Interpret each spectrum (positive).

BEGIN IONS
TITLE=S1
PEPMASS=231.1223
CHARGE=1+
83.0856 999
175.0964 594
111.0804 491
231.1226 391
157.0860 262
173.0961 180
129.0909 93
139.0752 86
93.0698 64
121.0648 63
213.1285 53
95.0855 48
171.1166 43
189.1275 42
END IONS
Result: The ion is C11H19O5+. (p = 0.99). Eluted at 2.5 min.
Structure candidates for C11H18O5 [M+H]+, most likely first: 8-(oxiran-2-ylmethoxy)-8-oxooctanoic acid, O=C(O)CCCCCCC(=O)OCC1CO1: 0.24; O=C1CCCCCCC(=O)OC(CO)CO1 (in silico): 0.03; none of these: 0.73
Annotated peaks: 231.1226 precursor; 175.0964 C8H15O4+; 157.0860 C8H13O3+; 139.0752 C8H11O2+; 129.0909 C7H13O2+; 121.0648 C8H9O+; 111.0804 C7H11O+; 95.0855 C7H11+; 93.0698 C7H9+; 83.0856 C6H11+

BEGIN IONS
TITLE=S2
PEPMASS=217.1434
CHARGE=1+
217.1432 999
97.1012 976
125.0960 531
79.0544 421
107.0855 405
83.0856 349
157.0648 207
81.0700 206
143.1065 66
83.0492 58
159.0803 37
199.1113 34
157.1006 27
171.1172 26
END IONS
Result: The ion is C11H21O4+. Possibly formed in the source. (p = 1.00). Eluted at 2.5 min.
Annotated peaks: 217.1432 precursor; 143.1065 C8H15O2+; 125.0960 C8H13O+; 107.0855 C8H11+; 97.1012 C7H13+; 83.0856 C6H11+; 83.0492 C5H7O+; 81.0700 C6H9+; 79.0544 C6H7+

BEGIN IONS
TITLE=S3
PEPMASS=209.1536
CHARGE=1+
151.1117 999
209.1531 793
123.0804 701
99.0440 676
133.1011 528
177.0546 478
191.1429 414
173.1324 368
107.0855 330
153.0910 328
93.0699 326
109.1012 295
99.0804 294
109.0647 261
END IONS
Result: The ion is C13H21O2+. (p = 1.00). Eluted at 2.6 min.
Annotated peaks: 209.1531 precursor; 191.1429 C13H19O+; 173.1324 C13H17+; 153.0910 C9H13O2+; 151.1117 C10H15O+; 133.1011 C10H13+; 123.0804 C8H11O+; 109.1012 C8H13+; 109.0647 C7H9O+; 107.0855 C8H11+; 99.0804 C6H11O+; 99.0440 C5H7O2+; 93.0699 C7H9+

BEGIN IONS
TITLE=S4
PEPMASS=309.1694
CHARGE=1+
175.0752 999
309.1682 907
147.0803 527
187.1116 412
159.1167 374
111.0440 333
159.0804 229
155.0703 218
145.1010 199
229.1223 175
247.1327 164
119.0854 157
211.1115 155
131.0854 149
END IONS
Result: The ion is C17H25O5+. (p = 0.98). Eluted at 2.6 min.
Annotated peaks: 309.1682 precursor; 247.1327 C15H19O3+; 229.1223 C15H17O2+; 211.1115 C15H15O+; 187.1116 C13H15O+; 175.0752 C11H11O2+; 159.1167 C12H15+; 159.0804 C11H11O+; 155.0703 C8H11O3+; 147.0803 C10H11O+; 145.1010 C11H13+; 131.0854 C10H11+; 119.0854 C9H11+; 111.0440 C6H7O2+

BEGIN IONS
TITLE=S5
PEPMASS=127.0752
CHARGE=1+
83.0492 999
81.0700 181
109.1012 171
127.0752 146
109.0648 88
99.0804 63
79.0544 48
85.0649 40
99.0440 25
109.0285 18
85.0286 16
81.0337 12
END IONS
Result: The ion is C7H11O2+. (p = 1.00). Eluted at 2.6 min.
Annotated peaks: 127.0752 precursor; 109.0648 C7H9O+; 99.0804 C6H11O+; 83.0492 C5H7O+; 81.0700 C6H9+; 79.0544 C6H7+

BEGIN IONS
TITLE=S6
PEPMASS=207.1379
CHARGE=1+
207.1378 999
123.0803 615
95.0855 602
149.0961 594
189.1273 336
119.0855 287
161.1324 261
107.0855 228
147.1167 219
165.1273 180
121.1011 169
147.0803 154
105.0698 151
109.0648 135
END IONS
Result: The ion is C13H19O2+. (p = 1.00). Eluted at 2.6 min.
Annotated peaks: 207.1378 precursor; 189.1273 C13H17O+; 165.1273 C11H17O+; 161.1324 C12H17+; 149.0961 C10H13O+; 147.1167 C11H15+; 147.0803 C10H11O+; 123.0803 C8H11O+; 121.1011 C9H13+; 119.0855 C9H11+; 109.0648 C7H9O+; 107.0855 C8H11+; 105.0698 C8H9+; 95.0855 C7H11+

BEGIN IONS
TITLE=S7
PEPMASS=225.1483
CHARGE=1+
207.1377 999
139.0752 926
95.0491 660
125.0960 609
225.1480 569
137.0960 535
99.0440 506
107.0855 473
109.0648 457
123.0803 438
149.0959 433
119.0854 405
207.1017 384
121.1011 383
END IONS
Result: Likely formula C13H20O3 ([M+H]+, ion C13H21O3+). (p = 0.76). Eluted at 2.6 min.
Annotated peaks: 225.1480 precursor; 207.1377 C13H19O2+; 149.0959 C10H13O+; 139.0752 C8H11O2+; 137.0960 C9H13O+; 125.0960 C8H13O+; 123.0803 C8H11O+; 121.1011 C9H13+; 119.0854 C9H11+; 109.0648 C7H9O+; 107.0855 C8H11+; 99.0440 C5H7O2+; 95.0491 C6H7O+

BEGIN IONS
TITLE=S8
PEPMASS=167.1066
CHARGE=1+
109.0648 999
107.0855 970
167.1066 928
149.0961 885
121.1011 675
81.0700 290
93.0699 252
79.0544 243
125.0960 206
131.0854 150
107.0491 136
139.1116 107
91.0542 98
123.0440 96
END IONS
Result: The ion is C10H15O2+. (p = 1.00). Eluted at 2.6 min.
Annotated peaks: 167.1066 precursor; 149.0961 C10H13O+; 139.1116 C9H15O+; 131.0854 C10H11+; 125.0960 C8H13O+; 123.0440 C7H7O2+; 121.1011 C9H13+; 109.0648 C7H9O+; 107.0855 C8H11+; 107.0491 C7H7O+; 93.0699 C7H9+; 91.0542 C7H7+; 81.0700 C6H9+; 79.0544 C6H7+

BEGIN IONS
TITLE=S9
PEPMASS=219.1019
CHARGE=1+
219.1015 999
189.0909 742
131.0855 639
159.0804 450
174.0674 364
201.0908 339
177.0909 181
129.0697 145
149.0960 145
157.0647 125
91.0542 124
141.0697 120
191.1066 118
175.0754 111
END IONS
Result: The ion is C13H15O3+. (p = 1.00). Eluted at 2.6 min.
Annotated peaks: 219.1015 precursor; 201.0908 C13H13O2+; 191.1066 C12H15O2+; 189.0909 C12H13O2+; 177.0909 C11H13O2+; 175.0754 C11H11O2+; 174.0674 C11H10O2+•; 159.0804 C11H11O+; 157.0647 C11H9O+; 149.0960 C10H13O+; 141.0697 C11H9+; 131.0855 C10H11+; 129.0697 C10H9+; 91.0542 C7H7+

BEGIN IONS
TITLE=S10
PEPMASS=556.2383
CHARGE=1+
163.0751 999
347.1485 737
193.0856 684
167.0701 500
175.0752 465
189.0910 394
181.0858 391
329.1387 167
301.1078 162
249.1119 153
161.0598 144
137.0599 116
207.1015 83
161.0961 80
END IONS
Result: Likely formula C26H34O12 ([M+NH4]+, ion C26H38NO12+). (p = 0.99). Eluted at 2.6 min.
Annotated peaks: 347.1485 C19H23O6+; 329.1387 C19H21O5+; 301.1078 C17H17O5+; 249.1119 C14H17O4+; 207.1015 C12H15O3+; 193.0856 C11H13O3+; 189.0910 C12H13O2+; 181.0858 C10H13O3+; 175.0752 C11H11O2+; 167.0701 C9H11O3+; 163.0751 C10H11O2+; 161.0961 C11H13O+; 161.0598 C10H9O2+; 137.0599 C8H9O2+

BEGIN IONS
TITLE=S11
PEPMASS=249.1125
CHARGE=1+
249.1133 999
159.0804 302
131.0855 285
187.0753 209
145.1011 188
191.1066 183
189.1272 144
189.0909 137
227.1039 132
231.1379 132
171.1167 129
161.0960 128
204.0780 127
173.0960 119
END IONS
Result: The ion is C14H17O4+. (p = 1.00). Eluted at 2.7 min.
Annotated peaks: 249.1133 precursor; 204.0780 C12H12O3+•; 191.1066 C12H15O2+; 189.0909 C12H13O2+; 187.0753 C12H11O2+; 173.0960 C12H13O+; 171.1167 C13H15+; 161.0960 C11H13O+; 159.0804 C11H11O+; 145.1011 C11H13+; 131.0855 C10H11+

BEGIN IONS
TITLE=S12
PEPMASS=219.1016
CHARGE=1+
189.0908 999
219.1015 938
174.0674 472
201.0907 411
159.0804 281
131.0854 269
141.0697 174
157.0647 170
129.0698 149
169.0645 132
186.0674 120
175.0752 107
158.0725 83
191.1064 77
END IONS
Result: The ion is C13H15O3+. (p = 1.00). Eluted at 2.7 min.
Annotated peaks: 219.1015 precursor; 201.0907 C13H13O2+; 191.1064 C12H15O2+; 189.0908 C12H13O2+; 186.0674 C12H10O2+•; 175.0752 C11H11O2+; 174.0674 C11H10O2+•; 169.0645 C12H9O+; 159.0804 C11H11O+; 157.0647 C11H9O+; 141.0697 C11H9+; 131.0854 C10H11+; 129.0698 C10H9+

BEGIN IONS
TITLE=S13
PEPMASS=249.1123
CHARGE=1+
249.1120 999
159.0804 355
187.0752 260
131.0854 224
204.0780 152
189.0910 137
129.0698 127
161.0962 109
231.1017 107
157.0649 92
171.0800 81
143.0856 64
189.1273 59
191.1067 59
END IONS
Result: The ion is C14H17O4+. (p = 1.00). Eluted at 2.8 min.
Annotated peaks: 249.1120 precursor; 231.1017 C14H15O3+; 204.0780 C12H12O3+•; 191.1067 C12H15O2+; 189.0910 C12H13O2+; 187.0752 C12H11O2+; 171.0800 C12H11O+; 161.0962 C11H13O+; 159.0804 C11H11O+; 157.0649 C11H9O+; 143.0856 C11H11+; 131.0854 C10H11+; 129.0698 C10H9+

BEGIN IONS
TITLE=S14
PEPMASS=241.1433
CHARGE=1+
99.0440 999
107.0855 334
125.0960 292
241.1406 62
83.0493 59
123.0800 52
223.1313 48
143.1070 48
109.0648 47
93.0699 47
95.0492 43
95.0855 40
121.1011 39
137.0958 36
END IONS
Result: Likely formula C13H20O4 ([M+H]+, ion C13H21O4+). (p = 0.86). Eluted at 2.8 min.
Annotated peaks: 241.1406 precursor; 143.1070 C8H15O2+; 125.0960 C8H13O+; 123.0800 C8H11O+; 109.0648 C7H9O+; 107.0855 C8H11+; 99.0440 C5H7O2+; 95.0855 C7H11+; 95.0492 C6H7O+; 93.0699 C7H9+; 83.0493 C5H7O+

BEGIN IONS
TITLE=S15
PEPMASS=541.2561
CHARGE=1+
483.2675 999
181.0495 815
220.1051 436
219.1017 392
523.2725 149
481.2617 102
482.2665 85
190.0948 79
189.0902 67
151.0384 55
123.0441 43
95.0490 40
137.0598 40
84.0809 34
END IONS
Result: Unassigned. Eluted at 2.8 min.

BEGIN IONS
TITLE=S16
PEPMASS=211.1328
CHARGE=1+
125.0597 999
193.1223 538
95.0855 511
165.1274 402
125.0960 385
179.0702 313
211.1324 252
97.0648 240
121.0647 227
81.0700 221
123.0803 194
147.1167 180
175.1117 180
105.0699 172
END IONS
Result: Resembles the [M+H-H2O]+ spectrum of 5-(6-Methyl-6-hydroxyheptyl)furan-2(5H)-one (CC(C)(O)CCCCCC1C=CC(=O)O1, m/z 195.1380); the precursor differs by +O. Ion formula C12H19O3+. The formula is firmer than the structure. Eluted at 2.8 min.
Annotated peaks: 211.1324 precursor; 193.1223 C12H17O2+; 175.1117 C12H15O+; 165.1274 C11H17O+; 147.1167 C11H15+; 125.0960 C8H13O+; 125.0597 C7H9O2+; 123.0803 C8H11O+; 121.0647 C8H9O+; 105.0699 C8H9+; 97.0648 C6H9O+; 95.0855 C7H11+; 81.0700 C6H9+

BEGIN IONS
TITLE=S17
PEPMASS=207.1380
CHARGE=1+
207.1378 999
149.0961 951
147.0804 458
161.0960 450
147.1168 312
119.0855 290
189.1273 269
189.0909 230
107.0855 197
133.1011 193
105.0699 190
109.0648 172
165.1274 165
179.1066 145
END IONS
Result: The ion is C13H19O2+. (p = 1.00). Eluted at 2.8 min.
Annotated peaks: 207.1378 precursor; 189.1273 C13H17O+; 179.1066 C11H15O2+; 165.1274 C11H17O+; 161.0960 C11H13O+; 149.0961 C10H13O+; 147.1168 C11H15+; 147.0804 C10H11O+; 133.1011 C10H13+; 119.0855 C9H11+; 109.0648 C7H9O+; 107.0855 C8H11+; 105.0699 C8H9+

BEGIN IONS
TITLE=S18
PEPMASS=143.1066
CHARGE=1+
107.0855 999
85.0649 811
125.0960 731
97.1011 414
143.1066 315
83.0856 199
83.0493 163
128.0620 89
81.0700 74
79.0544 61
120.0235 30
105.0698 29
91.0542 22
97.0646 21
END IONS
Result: The ion is C8H15O2+. (p = 1.00). Eluted at 2.8 min.
Annotated peaks: 143.1066 precursor; 125.0960 C8H13O+; 107.0855 C8H11+; 97.1011 C7H13+; 85.0649 C5H9O+; 83.0856 C6H11+; 83.0493 C5H7O+; 81.0700 C6H9+; 79.0544 C6H7+

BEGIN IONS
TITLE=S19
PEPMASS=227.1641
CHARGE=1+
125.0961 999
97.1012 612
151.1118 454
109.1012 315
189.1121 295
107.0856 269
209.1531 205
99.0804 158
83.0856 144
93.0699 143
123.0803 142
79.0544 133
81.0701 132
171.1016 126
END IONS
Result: The ion is C13H23O3+. (p = 1.00). Eluted at 2.9 min.
Annotated peaks: 209.1531 C13H21O2+; 171.1016 C9H15O3+; 151.1118 C10H15O+; 125.0961 C8H13O+; 123.0803 C8H11O+; 109.1012 C8H13+; 107.0856 C8H11+; 99.0804 C6H11O+; 97.1012 C7H13+; 93.0699 C7H9+; 83.0856 C6H11+; 81.0701 C6H9+; 79.0544 C6H7+

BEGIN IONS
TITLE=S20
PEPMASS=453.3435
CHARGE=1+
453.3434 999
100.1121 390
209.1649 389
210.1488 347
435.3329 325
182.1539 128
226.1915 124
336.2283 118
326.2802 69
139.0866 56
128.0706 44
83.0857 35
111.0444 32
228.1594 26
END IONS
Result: The ion is C24H45N4O4+. (p = 1.00). Eluted at 2.9 min.
Annotated peaks: 453.3434 precursor; 435.3329 C24H43N4O3+; 336.2283 C18H30N3O3+; 326.2802 C18H36N3O2+; 228.1594 C12H22NO3+; 226.1915 C12H24N3O+; 210.1488 C12H20NO2+; 209.1649 C12H21N2O+; 182.1539 C11H20NO+; 139.0866 C7H11N2O+; 128.0706 C6H10NO2+; 111.0444 C6H7O2+; 100.1121 C6H14N+; 83.0857 C6H11+

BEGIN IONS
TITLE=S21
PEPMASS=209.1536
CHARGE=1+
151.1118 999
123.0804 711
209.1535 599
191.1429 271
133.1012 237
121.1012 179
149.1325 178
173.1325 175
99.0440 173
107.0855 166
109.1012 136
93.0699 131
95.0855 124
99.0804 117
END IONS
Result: The ion is C13H21O2+. (p = 1.00). Eluted at 2.9 min.
Annotated peaks: 209.1535 precursor; 191.1429 C13H19O+; 173.1325 C13H17+; 151.1118 C10H15O+; 149.1325 C11H17+; 133.1012 C10H13+; 123.0804 C8H11O+; 121.1012 C9H13+; 109.1012 C8H13+; 107.0855 C8H11+; 99.0804 C6H11O+; 99.0440 C5H7O2+; 95.0855 C7H11+; 93.0699 C7H9+

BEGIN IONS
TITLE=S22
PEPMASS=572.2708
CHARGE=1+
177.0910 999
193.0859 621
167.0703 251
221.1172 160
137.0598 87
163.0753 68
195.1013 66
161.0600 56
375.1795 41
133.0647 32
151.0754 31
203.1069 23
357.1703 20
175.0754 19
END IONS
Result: Likely formula C27H38O12 ([M+NH4]+, ion C27H42NO12+). (p = 0.99). Eluted at 2.9 min.
Annotated peaks: 375.1795 C21H27O6+; 221.1172 C13H17O3+; 195.1013 C11H15O3+; 193.0859 C11H13O3+; 177.0910 C11H13O2+; 167.0703 C9H11O3+; 163.0753 C10H11O2+; 161.0600 C10H9O2+; 137.0598 C8H9O2+

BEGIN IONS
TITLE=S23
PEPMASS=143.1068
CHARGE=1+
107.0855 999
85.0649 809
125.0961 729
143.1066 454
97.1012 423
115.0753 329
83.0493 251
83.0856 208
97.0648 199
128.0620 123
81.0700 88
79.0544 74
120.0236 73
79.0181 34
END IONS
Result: Likely formula C8H14O2 ([M+H]+, ion C8H15O2+). (p = 0.79). Eluted at 2.9 min.
Annotated peaks: 143.1066 precursor; 125.0961 C8H13O+; 115.0753 C6H11O2+; 107.0855 C8H11+; 97.1012 C7H13+; 97.0648 C6H9O+; 85.0649 C5H9O+; 83.0856 C6H11+; 83.0493 C5H7O+; 81.0700 C6H9+; 79.0544 C6H7+

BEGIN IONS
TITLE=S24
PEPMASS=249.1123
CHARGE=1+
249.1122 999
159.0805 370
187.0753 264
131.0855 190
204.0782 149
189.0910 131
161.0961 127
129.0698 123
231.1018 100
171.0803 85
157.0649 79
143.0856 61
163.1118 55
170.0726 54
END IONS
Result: The ion is C14H17O4+. (p = 1.00). Eluted at 2.9 min.
Annotated peaks: 249.1122 precursor; 231.1018 C14H15O3+; 204.0782 C12H12O3+•; 189.0910 C12H13O2+; 187.0753 C12H11O2+; 171.0803 C12H11O+; 170.0726 C12H10O+•; 163.1118 C11H15O+; 161.0961 C11H13O+; 159.0805 C11H11O+; 157.0649 C11H9O+; 143.0856 C11H11+; 131.0855 C10H11+; 129.0698 C10H9+

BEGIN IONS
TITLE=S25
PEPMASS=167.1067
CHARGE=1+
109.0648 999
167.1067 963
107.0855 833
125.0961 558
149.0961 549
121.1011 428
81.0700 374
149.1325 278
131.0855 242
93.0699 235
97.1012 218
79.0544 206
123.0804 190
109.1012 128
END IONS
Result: The ion is C10H15O2+. (p = 1.00). Eluted at 3.0 min.
Annotated peaks: 167.1067 precursor; 149.0961 C10H13O+; 131.0855 C10H11+; 125.0961 C8H13O+; 123.0804 C8H11O+; 121.1011 C9H13+; 109.1012 C8H13+; 109.0648 C7H9O+; 107.0855 C8H11+; 97.1012 C7H13+; 93.0699 C7H9+; 81.0700 C6H9+; 79.0544 C6H7+

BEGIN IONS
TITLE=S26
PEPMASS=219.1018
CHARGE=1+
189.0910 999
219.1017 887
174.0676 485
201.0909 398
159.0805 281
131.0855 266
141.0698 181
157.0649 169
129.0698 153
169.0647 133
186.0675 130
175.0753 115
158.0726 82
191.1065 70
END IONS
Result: The ion is C13H15O3+. (p = 1.00). Eluted at 3.0 min.
Annotated peaks: 219.1017 precursor; 201.0909 C13H13O2+; 191.1065 C12H15O2+; 189.0910 C12H13O2+; 186.0675 C12H10O2+•; 175.0753 C11H11O2+; 174.0676 C11H10O2+•; 169.0647 C12H9O+; 159.0805 C11H11O+; 157.0649 C11H9O+; 141.0698 C11H9+; 131.0855 C10H11+; 129.0698 C10H9+

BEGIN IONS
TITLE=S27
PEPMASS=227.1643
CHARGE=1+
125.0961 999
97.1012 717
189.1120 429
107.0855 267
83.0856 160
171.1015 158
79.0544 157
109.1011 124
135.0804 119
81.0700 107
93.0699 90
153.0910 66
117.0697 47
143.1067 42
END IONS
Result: The ion is C13H23O3+. (p = 1.00). Eluted at 3.0 min.
Annotated peaks: 171.1015 C9H15O3+; 153.0910 C9H13O2+; 143.1067 C8H15O2+; 125.0961 C8H13O+; 117.0697 C9H9+; 109.1011 C8H13+; 107.0855 C8H11+; 97.1012 C7H13+; 93.0699 C7H9+; 83.0856 C6H11+; 81.0700 C6H9+; 79.0544 C6H7+

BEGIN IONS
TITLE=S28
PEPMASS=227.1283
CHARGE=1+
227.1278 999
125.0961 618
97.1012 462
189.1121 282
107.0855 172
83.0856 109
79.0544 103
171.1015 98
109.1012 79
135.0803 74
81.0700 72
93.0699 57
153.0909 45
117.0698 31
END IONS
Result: The ion is C12H19O4+. Possibly formed in the source. (p = 1.00). Eluted at 3.0 min.
Annotated peaks: 227.1278 precursor; 189.1121 C9H17O4+; 171.1015 C9H15O3+; 153.0909 C9H13O2+; 135.0803 C9H11O+; 125.0961 C8H13O+; 117.0698 C9H9+; 109.1012 C8H13+; 107.0855 C8H11+; 97.1012 C7H13+; 93.0699 C7H9+; 83.0856 C6H11+; 81.0700 C6H9+; 79.0544 C6H7+

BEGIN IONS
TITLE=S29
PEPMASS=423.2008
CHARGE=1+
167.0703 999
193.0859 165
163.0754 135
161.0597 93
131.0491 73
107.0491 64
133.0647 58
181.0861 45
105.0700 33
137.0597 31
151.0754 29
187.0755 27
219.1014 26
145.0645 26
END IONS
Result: The ion is C22H31O8+. Likely class: Dibenzylbutane lignans. (p = 1.00). Eluted at 3.0 min.
Annotated peaks: 193.0859 C11H13O3+; 181.0861 C10H13O3+; 167.0703 C9H11O3+; 163.0754 C10H11O2+; 161.0597 C10H9O2+; 133.0647 C9H9O+; 131.0491 C9H7O+; 107.0491 C7H7O+

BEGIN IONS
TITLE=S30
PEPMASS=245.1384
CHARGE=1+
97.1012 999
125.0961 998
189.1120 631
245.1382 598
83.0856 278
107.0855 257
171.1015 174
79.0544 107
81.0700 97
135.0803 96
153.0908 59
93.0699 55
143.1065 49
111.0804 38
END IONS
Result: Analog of Diethyl 2-methyl-3-oxosuccinate (CCOC(=O)C(=O)C(C)C(=O)OCC); mass difference +42.0470, +C3H6. So [M+H]+ of C12H20O5. The formula is firmer than the structure. Eluted at 3.0 min.
Annotated peaks: 245.1382 precursor; 189.1120 C9H17O4+; 171.1015 C9H15O3+; 153.0908 C9H13O2+; 135.0803 C9H11O+; 125.0961 C8H13O+; 111.0804 C7H11O+; 107.0855 C8H11+; 97.1012 C7H13+; 93.0699 C7H9+; 83.0856 C6H11+; 81.0700 C6H9+; 79.0544 C6H7+

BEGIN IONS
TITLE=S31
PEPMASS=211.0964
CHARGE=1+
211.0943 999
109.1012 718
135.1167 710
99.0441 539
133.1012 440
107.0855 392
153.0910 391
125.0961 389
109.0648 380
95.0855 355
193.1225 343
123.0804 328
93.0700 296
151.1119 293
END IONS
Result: No confident match or formula. Eluted at 3.0 min.

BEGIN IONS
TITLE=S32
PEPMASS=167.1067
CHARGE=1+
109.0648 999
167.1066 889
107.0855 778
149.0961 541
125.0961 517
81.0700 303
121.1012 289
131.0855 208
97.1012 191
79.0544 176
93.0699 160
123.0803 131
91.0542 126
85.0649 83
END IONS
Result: The ion is C10H15O2+. (p = 1.00). Eluted at 3.0 min.
Annotated peaks: 167.1066 precursor; 149.0961 C10H13O+; 131.0855 C10H11+; 125.0961 C8H13O+; 123.0803 C8H11O+; 121.1012 C9H13+; 109.0648 C7H9O+; 107.0855 C8H11+; 97.1012 C7H13+; 93.0699 C7H9+; 91.0542 C7H7+; 85.0649 C5H9O+; 81.0700 C6H9+; 79.0544 C6H7+

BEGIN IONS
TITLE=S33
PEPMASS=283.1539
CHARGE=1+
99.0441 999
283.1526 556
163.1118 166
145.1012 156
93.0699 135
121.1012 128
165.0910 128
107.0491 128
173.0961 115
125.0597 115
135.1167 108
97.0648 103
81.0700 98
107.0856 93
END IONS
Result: The ion is C15H23O5+. (p = 0.99). Eluted at 3.1 min.
Annotated peaks: 283.1526 precursor; 173.0961 C12H13O+; 165.0910 C10H13O2+; 163.1118 C11H15O+; 145.1012 C11H13+; 135.1167 C10H15+; 125.0597 C7H9O2+; 121.1012 C9H13+; 107.0856 C8H11+; 107.0491 C7H7O+; 99.0441 C5H7O2+; 97.0648 C6H9O+; 93.0699 C7H9+; 81.0700 C6H9+

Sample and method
Organism listed for the study: Homo sapiens
Acquired on: Q Exactive
Preparation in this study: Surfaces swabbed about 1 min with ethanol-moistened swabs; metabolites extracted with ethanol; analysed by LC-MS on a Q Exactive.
Setting: house
Extract: ethanol
Material: surface swab
Study: Homechem LCMS data
Accession: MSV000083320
